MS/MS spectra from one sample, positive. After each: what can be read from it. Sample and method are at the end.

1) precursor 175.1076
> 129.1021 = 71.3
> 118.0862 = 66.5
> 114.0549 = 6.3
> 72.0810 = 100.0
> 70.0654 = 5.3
C7H14N2O3, seen as [M+H]+. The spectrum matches Gly-Val, C(N)C(=O)NC(C(=O)O)C(C)C (MSI level 2). Observed at 0.4 min.
Fragment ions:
- m/z 129.1021 C6H13N2O+ (loss of CH2O2)
- m/z 118.0862 C5H12NO2+ (loss of C2H3NO)
- m/z 114.0549 C5H8NO2+ (loss of C2H7NO)
- m/z 72.0810 C4H10N+ valine immonium
- m/z 70.0654 C4H8N+ (loss of C3H7NO3)

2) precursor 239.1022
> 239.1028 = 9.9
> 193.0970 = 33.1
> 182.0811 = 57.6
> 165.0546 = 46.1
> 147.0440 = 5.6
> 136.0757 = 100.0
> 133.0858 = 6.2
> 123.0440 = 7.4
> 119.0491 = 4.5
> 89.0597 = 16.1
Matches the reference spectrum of Gly-Tyr. Formula C11H14N2O4, ion [M+H]+, structure NCC(=O)NC(Cc1ccc(O)cc1)C(=O)O. Observed at 0.4 min.
Fragment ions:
- m/z 239.1028 precursor
- m/z 193.0970 C10H13N2O2+ (loss of CH2O2)
- m/z 182.0811 C9H12NO3+ (loss of C2H3NO)
- m/z 165.0546 C9H9O3+ (loss of C2H6N2O)
- m/z 147.0440 C9H7O2+ (loss of C2H8N2O2)
- m/z 136.0757 C8H10NO+ tyrosine immonium
- m/z 123.0440 C7H7O2+ (loss of C4H8N2O2)
- m/z 119.0491 C8H7O+ (loss of C3H8N2O3)

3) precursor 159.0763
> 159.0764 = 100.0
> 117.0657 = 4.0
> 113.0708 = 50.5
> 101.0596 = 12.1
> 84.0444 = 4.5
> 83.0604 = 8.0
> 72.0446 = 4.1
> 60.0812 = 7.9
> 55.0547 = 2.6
Tentative: 5-hydroxyectoine (C6H10N2O3, [M+H]+), CC1=NC(C(=O)O)C(O)CN1, or a close isomer. Observed at 0.3 min.
Fragment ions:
- m/z 159.0764 precursor
- m/z 117.0657 C4H9N2O2+ (loss of C2H2O)
- m/z 113.0708 C5H9N2O+ (loss of CH2O2)
- m/z 84.0444 C4H6NO+ (loss of C2H5NO2)
- m/z 83.0604 C4H7N2+ (loss of C2H4O3)
- m/z 72.0446 C3H6NO+ (loss of C3H5NO2)

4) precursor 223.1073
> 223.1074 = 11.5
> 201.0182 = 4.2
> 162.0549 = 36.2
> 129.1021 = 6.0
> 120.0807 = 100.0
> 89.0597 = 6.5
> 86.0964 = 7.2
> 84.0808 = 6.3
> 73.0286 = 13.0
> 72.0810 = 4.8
Likely formula C11H14N2O3 ([M+H]+, ion C11H15N2O3+). Estimated probability 0.98. Observed at 0.5 min.
Fragment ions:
- m/z 223.1074 precursor
- m/z 162.0549 C9H8NO2+ (loss of C2H7NO)
- m/z 120.0807 C8H10N+ (loss of C3H5NO3)
- m/z 86.0964 C5H12N+ (loss of C6H3NO3)
- m/z 84.0808 C5H10N+ (loss of C6H5NO3)
- m/z 73.0286 C3H5O2+ (loss of C8H10N2O)
- m/z 72.0810 C4H10N+ (loss of C7H5NO3)

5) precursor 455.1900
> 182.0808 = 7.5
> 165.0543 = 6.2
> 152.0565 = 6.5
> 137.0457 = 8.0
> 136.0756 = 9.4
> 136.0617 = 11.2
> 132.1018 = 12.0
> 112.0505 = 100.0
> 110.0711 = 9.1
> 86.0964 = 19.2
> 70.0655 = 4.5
The ion is C18H27N6O8+. Estimated probability 1.00. Observed at 0.4 min.
Fragment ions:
- m/z 182.0808 C9H12NO3+
- m/z 165.0543 C9H9O3+
- m/z 152.0565 C5H6N5O+
- m/z 137.0457 C5H5N4O+
- m/z 136.0756 C8H10NO+
- m/z 136.0617 C5H6N5+
- m/z 132.1018 C6H14NO2+
- m/z 112.0505 C4H6N3O+
- m/z 110.0711 C5H8N3+
- m/z 86.0964 C5H12N+
- m/z 70.0655 C4H8N+
Ranked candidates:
- 30% Deoxycytidine, N=c1ccn(C2CC(O)C(CO)O2)c(O)n1 as [2M+H]+
- 28% NC1=NC(=O)N(C2CC(O)C(CO)O2)C(C2C=C3N(C4CC(O)C(CO)O4)C(=O)N32)C1N as [M+H]+
- 3% Nc1ccn(C2OC(CO)CC2O)c(=O)n1 as [2M+H]+
- 39% none of these

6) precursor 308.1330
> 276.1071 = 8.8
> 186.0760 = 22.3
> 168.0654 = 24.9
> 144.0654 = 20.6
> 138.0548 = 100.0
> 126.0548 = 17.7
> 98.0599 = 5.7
Likely formula C12H21NO8 ([M+H]+, ion C12H22NO8+). Likely class: Organooxygen compounds. Estimated probability 0.99. Observed at 0.4 min.
Fragment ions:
- m/z 276.1071 C11H18NO7+ (loss of CH4O)
- m/z 186.0760 C8H12NO4+ (loss of C4H10O4)
- m/z 168.0654 C8H10NO3+ (loss of C4H12O5)
- m/z 144.0654 C6H10NO3+ (loss of C6H12O5)
- m/z 138.0548 C7H8NO2+ (loss of C5H14O6)
- m/z 126.0548 C6H8NO2+ (loss of C6H14O6)
- m/z 98.0599 C5H8NO+
Ranked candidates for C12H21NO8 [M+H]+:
- 47% COC1OC(CO)C(O)C(OC(C)C(=O)O)C1NC(C)=O
- 53% none of these

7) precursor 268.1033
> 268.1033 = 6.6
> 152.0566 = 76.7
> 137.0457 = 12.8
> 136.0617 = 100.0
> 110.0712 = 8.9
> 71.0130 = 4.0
Likely formula C10H13N5O4 ([M+H]+, ion C10H14N5O4+). Likely class: Purine nucleosides. Estimated probability 0.97. Observed at 0.4 min.
Fragment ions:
- m/z 268.1033 precursor
- m/z 152.0566 C5H6N5O+ (loss of C5H8O3)
- m/z 137.0457 C5H5N4O+ (loss of C5H9NO3)
- m/z 136.0617 C5H6N5+ (loss of C5H8O4)
- m/z 110.0712 C5H8N3+ (loss of C5H6N2O4)
- m/z 71.0130 C3H3O2+ (loss of C7H11N5O2)
Ranked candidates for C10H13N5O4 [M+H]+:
- 14% 2'-Deoxyguanosine, N=c1nc(O)c2ncn(C3CC(O)C(CO)O3)c2[nH]1
- 86% none of these

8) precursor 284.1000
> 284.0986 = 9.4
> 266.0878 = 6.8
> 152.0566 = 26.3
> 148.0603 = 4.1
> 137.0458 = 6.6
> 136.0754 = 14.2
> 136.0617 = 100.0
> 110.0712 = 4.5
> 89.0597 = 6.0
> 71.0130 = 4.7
The ion is C10H14N5O5+. Estimated probability 0.99. Observed at 0.3 min.
Fragment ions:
- m/z 284.0986 precursor
- m/z 266.0878 C10H12N5O4+ (loss of H2O)
- m/z 152.0566 C5H6N5O+ (loss of C5H8O4)
- m/z 148.0603 C5H10NO4+ (loss of C5H4N4O)
- m/z 137.0458 C5H5N4O+ (loss of C5H9NO4)
- m/z 136.0754 C8H10NO+ (loss of C2H4N4O4)
- m/z 136.0617 C5H6N5+ (loss of C5H8O5)
- m/z 110.0712 C5H8N3+ (loss of C5H6N2O5)
- m/z 89.0597 C4H9O2+ (loss of C6H5N5O3)
- m/z 71.0130 C3H3O2+

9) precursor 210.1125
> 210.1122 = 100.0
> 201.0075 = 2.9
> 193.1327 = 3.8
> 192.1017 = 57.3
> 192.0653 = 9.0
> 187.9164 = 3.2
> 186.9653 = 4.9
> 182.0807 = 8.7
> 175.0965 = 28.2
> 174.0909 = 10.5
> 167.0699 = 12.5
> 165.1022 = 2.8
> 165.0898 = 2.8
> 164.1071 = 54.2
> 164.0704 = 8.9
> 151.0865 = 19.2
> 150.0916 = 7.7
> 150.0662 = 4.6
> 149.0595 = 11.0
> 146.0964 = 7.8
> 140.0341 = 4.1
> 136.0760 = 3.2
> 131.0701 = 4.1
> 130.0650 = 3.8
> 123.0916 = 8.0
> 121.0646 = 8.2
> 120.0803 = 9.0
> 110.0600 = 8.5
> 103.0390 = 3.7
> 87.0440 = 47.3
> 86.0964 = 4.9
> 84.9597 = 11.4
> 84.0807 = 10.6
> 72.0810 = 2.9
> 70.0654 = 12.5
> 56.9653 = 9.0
Likely formula C11H15NO3 ([M+H]+, ion C11H16NO3+). Estimated probability 0.82. Observed at 0.8 min.
Fragment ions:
- m/z 210.1122 precursor
- m/z 192.1017 C11H14NO2+ (loss of H2O)
- m/z 182.0807 C9H12NO3+ (loss of C2H4)
- m/z 174.0909 C11H12NO+ (loss of 2 H2O)
- m/z 167.0699 C9H11O3+ (loss of C2H5N)
- m/z 164.1071 C10H14NO+ (loss of CH2O2)
- m/z 164.0704 C9H10NO2+ (loss of C2H6O)
- m/z 150.0916 C9H12NO+ (loss of C2H4O2)
- m/z 149.0595 C9H9O2+ (loss of C2H7NO)
- m/z 146.0964 C10H12N+ (loss of CH2O2 + H2O)
- m/z 140.0341 C6H6NO3+ (loss of C5H10)
- m/z 136.0760 C8H10NO+ (loss of C3H6O2)
- m/z 131.0701 C6H11O3+ (loss of C5H5N)
- m/z 130.0650 C9H8N+ (loss of C2H8O3)
- m/z 121.0646 C8H9O+ (loss of C3H7NO2)
- m/z 120.0803 C8H10N+ (loss of C3H6O3)
- m/z 110.0600 C6H8NO+ (loss of C5H8O2)
- m/z 103.0390 C4H7O3+ (loss of C7H9N)
- m/z 87.0440 C4H7O2+ (loss of C7H9NO)
- m/z 86.0964 C5H12N+ (loss of C6H4O3)
- m/z 84.0807 C5H10N+ (loss of C6H6O3)
- m/z 72.0810 C4H10N+ (loss of C7H6O3)
- m/z 70.0654 C4H8N+ (loss of C7H8O3)

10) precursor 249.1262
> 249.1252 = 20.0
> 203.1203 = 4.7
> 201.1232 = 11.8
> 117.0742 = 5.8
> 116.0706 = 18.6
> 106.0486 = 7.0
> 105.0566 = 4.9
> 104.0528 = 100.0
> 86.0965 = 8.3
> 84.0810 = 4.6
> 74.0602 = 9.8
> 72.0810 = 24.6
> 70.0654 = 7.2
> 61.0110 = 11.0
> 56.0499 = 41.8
C10H20N2O3S, seen as [M+H]+. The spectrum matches met-val, CSCCC(N)C(=O)NC(C(=O)O)C(C)C (MSI level 2). Belongs to Carboxylic acids and derivatives. Observed at 0.6 min.
Fragment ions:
- m/z 249.1252 precursor
- m/z 203.1203 C9H19N2OS+ (loss of CH2O2)
- m/z 201.1232 C9H17N2O3+ (loss of CH4S)
- m/z 116.0706 C5H10NO2+ (loss of C5H11NOS)
- m/z 104.0528 C4H10NS+ (loss of C6H11NO3)
- m/z 86.0965 C5H12N+ (loss of C5H9NO3S)
- m/z 84.0810 C5H10N+ (loss of C5H11NO3S)
- m/z 74.0602 C3H8NO+ (loss of C7H13NO2S)
- m/z 72.0810 C4H10N+ valine immonium
- m/z 70.0654 C4H8N+ (loss of C6H13NO3S)
- m/z 61.0110 C2H5S+ (loss of C8H16N2O3)
- m/z 56.0499 C3H6N+ (loss of C7H15NO3S)

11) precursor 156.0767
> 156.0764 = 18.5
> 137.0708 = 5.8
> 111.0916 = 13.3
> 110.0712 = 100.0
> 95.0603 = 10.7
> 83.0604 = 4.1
Tentative: histidine (C6H9N3O2, [M+H]+), OC(=O)C(N)Cc1c[nH]cn1, or a close isomer. Compound class: Carboxylic acids and derivatives. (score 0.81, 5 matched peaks). Observed at 0.3 min.
Fragment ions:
- m/z 156.0764 precursor
- m/z 110.0712 C5H8N3+ (loss of CH2O2)
- m/z 95.0603 C5H7N2+ (loss of CH3NO2)
- m/z 83.0604 C4H7N2+ (loss of C2H3NO2)

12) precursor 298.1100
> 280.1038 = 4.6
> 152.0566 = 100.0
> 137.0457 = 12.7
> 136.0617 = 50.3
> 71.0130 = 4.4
No annotation. Observed at 0.4 min.

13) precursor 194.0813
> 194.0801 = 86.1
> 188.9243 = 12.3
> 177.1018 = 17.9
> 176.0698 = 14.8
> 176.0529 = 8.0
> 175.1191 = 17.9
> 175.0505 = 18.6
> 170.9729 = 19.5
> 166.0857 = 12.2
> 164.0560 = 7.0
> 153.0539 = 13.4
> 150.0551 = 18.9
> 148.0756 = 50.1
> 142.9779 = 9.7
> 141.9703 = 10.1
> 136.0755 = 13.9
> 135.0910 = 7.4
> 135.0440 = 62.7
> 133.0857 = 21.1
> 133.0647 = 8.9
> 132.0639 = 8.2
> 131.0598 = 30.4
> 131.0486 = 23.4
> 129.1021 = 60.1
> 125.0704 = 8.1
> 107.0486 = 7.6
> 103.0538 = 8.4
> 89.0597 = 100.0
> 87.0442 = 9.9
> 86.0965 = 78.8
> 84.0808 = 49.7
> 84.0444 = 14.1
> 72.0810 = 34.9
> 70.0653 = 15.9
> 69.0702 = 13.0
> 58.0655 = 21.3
The ion is C10H12NO3+. Estimated probability 0.91. Observed at 0.4 min.
Fragment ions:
- m/z 194.0801 precursor
- m/z 176.0698 C10H10NO2+ (loss of H2O)
- m/z 166.0857 C9H12NO2+ (loss of CO)
- m/z 153.0539 C8H9O3+ (loss of C2H3N)
- m/z 150.0551 C8H8NO2+ (loss of C2H4O)
- m/z 148.0756 C9H10NO+ (loss of CH2O2)
- m/z 136.0755 C8H10NO+ (loss of C2H2O2)
- m/z 135.0440 C8H7O2+ (loss of C2H5NO)
- m/z 131.0486 C9H7O+ (loss of CH5NO2)
- m/z 107.0486 C7H7O+ (loss of C3H5NO2)
- m/z 103.0538 C8H7+ (loss of C2H5NO3)
- m/z 89.0597 C4H9O2+ (loss of C6H3NO)
- m/z 87.0442 C4H7O2+ (loss of C6H5NO)
- m/z 84.0444 C4H6NO+ (loss of C6H6O2)
- m/z 70.0653 C4H8N+ (loss of C6H4O3)
- m/z 69.0702 C5H9+ (loss of C5H3NO3)
- m/z 58.0655 C3H8N+ (loss of C7H4O3)

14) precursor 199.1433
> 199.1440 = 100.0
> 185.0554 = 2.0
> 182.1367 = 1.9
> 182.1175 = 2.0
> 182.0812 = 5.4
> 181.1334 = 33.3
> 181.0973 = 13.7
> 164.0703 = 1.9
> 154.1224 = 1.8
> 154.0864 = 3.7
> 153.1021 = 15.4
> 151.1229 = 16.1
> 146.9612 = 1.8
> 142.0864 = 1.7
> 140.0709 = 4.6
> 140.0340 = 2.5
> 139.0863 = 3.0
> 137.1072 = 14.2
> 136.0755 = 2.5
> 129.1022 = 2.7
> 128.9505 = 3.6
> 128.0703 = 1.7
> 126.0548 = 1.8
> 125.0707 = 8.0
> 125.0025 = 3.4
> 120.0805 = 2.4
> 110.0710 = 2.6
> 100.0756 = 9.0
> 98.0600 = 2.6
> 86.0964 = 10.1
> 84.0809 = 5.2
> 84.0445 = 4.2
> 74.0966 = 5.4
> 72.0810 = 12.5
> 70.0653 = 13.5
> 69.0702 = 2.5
The ion is C10H19N2O2+. Estimated probability 0.97. Observed at 0.5 min.
Fragment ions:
- m/z 199.1440 precursor
- m/z 182.1175 C10H16NO2+ (loss of NH3)
- m/z 181.1334 C10H17N2O+ (loss of H2O)
- m/z 154.1224 C9H16NO+ (loss of CH3NO)
- m/z 154.0864 C8H12NO2+ (loss of C2H7N)
- m/z 153.1021 C8H13N2O+ (loss of C2H6O)
- m/z 151.1229 C9H15N2+ (loss of CH4O2)
- m/z 142.0864 C7H12NO2+ (loss of C3H7N)
- m/z 140.0709 C7H10NO2+ (loss of C3H9N)
- m/z 139.0863 C7H11N2O+ (loss of C3H8O)
- m/z 137.1072 C8H13N2+ (loss of C2H6O2)
- m/z 136.0755 C8H10NO+ (loss of C2H9NO)
- m/z 129.1022 C6H13N2O+ (loss of C4H6O)
- m/z 128.0703 C6H10NO2+ (loss of C4H9N)
- m/z 126.0548 C6H8NO2+ (loss of C4H11N)
- m/z 125.0707 C6H9N2O+ (loss of C4H10O)
- m/z 120.0805 C8H10N+ (loss of C2H9NO2)
- m/z 100.0756 C5H10NO+ (loss of C5H9NO)
- m/z 98.0600 C5H8NO+ (loss of C5H11NO)
- m/z 86.0964 C5H12N+ (loss of C5H7NO2)
- m/z 84.0809 C5H10N+ (loss of C5H9NO2)
- m/z 84.0445 C4H6NO+ (loss of C6H13NO)
- m/z 74.0966 C4H12N+ (loss of C6H7NO2)
- m/z 72.0810 C4H10N+ (loss of C6H9NO2)
- m/z 70.0653 C4H8N+ (loss of C6H11NO2)
- m/z 69.0702 C5H9+ (loss of C5H10N2O2)

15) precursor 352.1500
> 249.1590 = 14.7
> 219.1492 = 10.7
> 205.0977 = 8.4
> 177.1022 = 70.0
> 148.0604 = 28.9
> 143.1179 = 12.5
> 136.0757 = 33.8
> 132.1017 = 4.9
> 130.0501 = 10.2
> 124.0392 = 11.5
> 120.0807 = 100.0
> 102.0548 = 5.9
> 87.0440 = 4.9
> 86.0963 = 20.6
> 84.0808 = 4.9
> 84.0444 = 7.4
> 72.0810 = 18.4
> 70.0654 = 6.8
Likely formula C16H21N3O6 ([M+H]+, ion C16H22N3O6+). Estimated probability 0.98. Observed at 0.9 min.
Fragment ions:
- m/z 249.1590 C14H21N2O2+ (loss of C2HNO4)
- m/z 219.1492 C13H19N2O+ (loss of C3H3NO5)
- m/z 205.0977 C11H13N2O2+ (loss of C5H9NO4)
- m/z 177.1022 C10H13N2O+ (loss of C6H9NO5)
- m/z 148.0604 C5H10NO4+
- m/z 143.1179 C7H15N2O+
- m/z 136.0757 C8H10NO+
- m/z 132.1017 C6H14NO2+
- m/z 130.0501 C5H8NO3+
- m/z 124.0392 C6H6NO2+
- m/z 120.0807 C8H10N+
- m/z 102.0548 C4H8NO2+
- m/z 87.0440 C4H7O2+
- m/z 86.0963 C5H12N+
- m/z 84.0808 C5H10N+
- m/z 84.0444 C4H6NO+
- m/z 72.0810 C4H10N+
- m/z 70.0654 C4H8N+
Ranked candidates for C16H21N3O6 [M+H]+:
- 6% Gly-Phe-Glu, NCC(=O)NC(Cc1ccccc1)C(=O)NC(CCC(=O)O)C(=O)O
- 5% Phe-Gly-Glu, NC(Cc1ccccc1)C(=O)NCC(=O)NC(CCC(=O)O)C(=O)O
- 89% none of these

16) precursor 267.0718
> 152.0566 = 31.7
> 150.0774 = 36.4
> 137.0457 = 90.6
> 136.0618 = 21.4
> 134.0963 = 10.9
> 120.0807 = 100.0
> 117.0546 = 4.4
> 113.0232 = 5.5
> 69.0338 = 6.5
Likely formula C10H10N4O5 ([M+H]+, ion C10H11N4O5+). Estimated probability 0.96. Observed at 0.5 min.
Fragment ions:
- m/z 137.0457 C5H5N4O+ (loss of C5H6O4)
- m/z 120.0807 C8H10N+ (loss of C2HN3O5)
- m/z 113.0232 C5H5O3+ (loss of C5H6N4O2)
- m/z 69.0338 C4H5O+ (loss of C6H6N4O4)
Ranked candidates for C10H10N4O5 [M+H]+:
- 10% O=CC(CO)OC(C=O)n1cnc2c(=O)[nH]cnc21
- 90% none of these

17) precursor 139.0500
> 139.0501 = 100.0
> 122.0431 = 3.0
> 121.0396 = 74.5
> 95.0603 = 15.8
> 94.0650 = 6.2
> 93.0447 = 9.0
Putatively Urocanic acid (C6H6N2O2, [M+H]+): O=C(O)C=Cc1cnc[nH]1 Stereochemistry is not determined. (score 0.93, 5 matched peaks). Observed at 0.3 min.
Fragment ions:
- m/z 139.0501 precursor
- m/z 121.0396 C6H5N2O+ (loss of H2O)
- m/z 95.0603 C5H7N2+ (loss of CO2)
- m/z 93.0447 C5H5N2+ (loss of CH2O2)

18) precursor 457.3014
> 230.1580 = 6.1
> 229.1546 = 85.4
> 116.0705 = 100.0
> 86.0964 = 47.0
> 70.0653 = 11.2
The ion is C22H41N4O6+. Likely class: Carboxylic acids and derivatives. Estimated probability 0.99. Observed at 1.0 min.
Fragment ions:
- m/z 229.1546 C11H21N2O3+
- m/z 116.0705 C5H10NO2+
- m/z 86.0964 C5H12N+
- m/z 70.0653 C4H8N+

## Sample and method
Source given for the study: environmental samples
MS platform: Q Exactive
Study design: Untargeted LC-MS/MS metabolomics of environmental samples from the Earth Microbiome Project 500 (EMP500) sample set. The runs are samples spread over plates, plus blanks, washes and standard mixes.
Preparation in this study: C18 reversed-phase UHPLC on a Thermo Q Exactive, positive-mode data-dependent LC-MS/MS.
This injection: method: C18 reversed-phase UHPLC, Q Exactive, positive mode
Project: EMP 500 Metabolomics
Keywords: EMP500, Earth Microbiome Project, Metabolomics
